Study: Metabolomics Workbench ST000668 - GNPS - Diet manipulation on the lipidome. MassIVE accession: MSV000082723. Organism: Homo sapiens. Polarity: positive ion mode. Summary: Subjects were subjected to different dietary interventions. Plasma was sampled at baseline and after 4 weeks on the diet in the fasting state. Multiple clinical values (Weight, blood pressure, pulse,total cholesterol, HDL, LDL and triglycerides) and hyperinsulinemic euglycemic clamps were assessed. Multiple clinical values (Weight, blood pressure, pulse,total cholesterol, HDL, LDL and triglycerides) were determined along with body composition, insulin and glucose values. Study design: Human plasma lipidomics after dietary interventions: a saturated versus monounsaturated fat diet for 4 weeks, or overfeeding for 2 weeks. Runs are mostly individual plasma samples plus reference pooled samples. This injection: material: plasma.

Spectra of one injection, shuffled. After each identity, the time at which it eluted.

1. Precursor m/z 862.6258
184.0720 9
264.2676 11 C18H34N+
520.5073 33 C34H66NO2+
538.5167 6 C34H68NO3+
757.5519 9
778.5320 26 C40H76NO13+ loss of C6H12
780.5519 100 C40H78NO13+ loss of C6H10
838.6108 23
844.6104 35 C46H86NO12+ loss of H2O
862.6198 39 C46H88NO13+ (precursor)
2. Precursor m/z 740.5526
59.0620 3
184.0723 30 C5H15NO4P+
369.3508 57 C27H45+
404.3857 3
557.5093 2
599.5009 100 C39H67O4+ loss of C3H12NO3P
681.4912 5
725.5486 2
729.5864 4
3. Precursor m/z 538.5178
236.2358 14 C16H30N+
252.2718 15
264.2684 100 C18H34N+
282.2791 23 C18H36NO+
300.0666 10
385.1651 6
502.4993 13 C34H64NO+ loss of 2 H2O
505.1054 5
520.5078 81 C34H66NO2+ loss of H2O
538.5189 15 C34H68NO3+ (precursor)
4. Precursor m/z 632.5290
163.1092 13
165.0885 45
177.1268 8 C12H17O+
261.2185 12
335.2539 29
337.2711 92 C21H37O3+
429.3697 100 C29H49O2+
597.4872 50 C39H65O4+ loss of H2O + NH3
615.4965 59 C39H67O5+ loss of NH3
632.5198 88 C39H70NO5+ (precursor)
5. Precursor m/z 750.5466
184.0733 7 C5H15NO4P+
361.2733 19 C23H37O3+
364.2602 5
387.2886 13 C25H39O3+
390.2761 11
484.2814 2 C25H43NO6P+
609.5225 13 C41H69O3+ loss of C2H8NO4P
732.5308 1 C43H75NO6P+ loss of H2O
734.5682 17
750.5420 100 C43H77NO7P+ (precursor)
6. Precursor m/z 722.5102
125.0007 4 C2H6O4P+
184.0722 100 C5H15NO4P+
185.0760 33
186.0764 16
279.2728 4
359.2563 45 C23H35O3+
362.2394 5
364.2582 23 C18H39NO4P+
581.4794 13
704.5244 4

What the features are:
1 (862.6258): Likely formula C46H87NO13 ([M+H]+, ion C46H88NO13+). Class: Sphingolipids. Retention 356 s.
2 (740.5526): The ion is C42H79NO7P+. Retention 369 s.
3 (538.5178): Fragments are those of a ceramide. Mass fits Cer 18:1;O2/16:0, C34H67NO3, as [M+H]+. Double-bond positions are not determined. Retention 413 s.
4 (632.5290): Likely formula C39H66O5 ([M+NH4]+, ion C39H70NO5+). Retention 421 s.
5 (750.5466): The ion is C43H77NO7P+. Class: Glycerophospholipids. Retention 409 s.
6 (722.5102): The ion is C41H73NO7P+. Confidence 0.99. Retention 380 s.
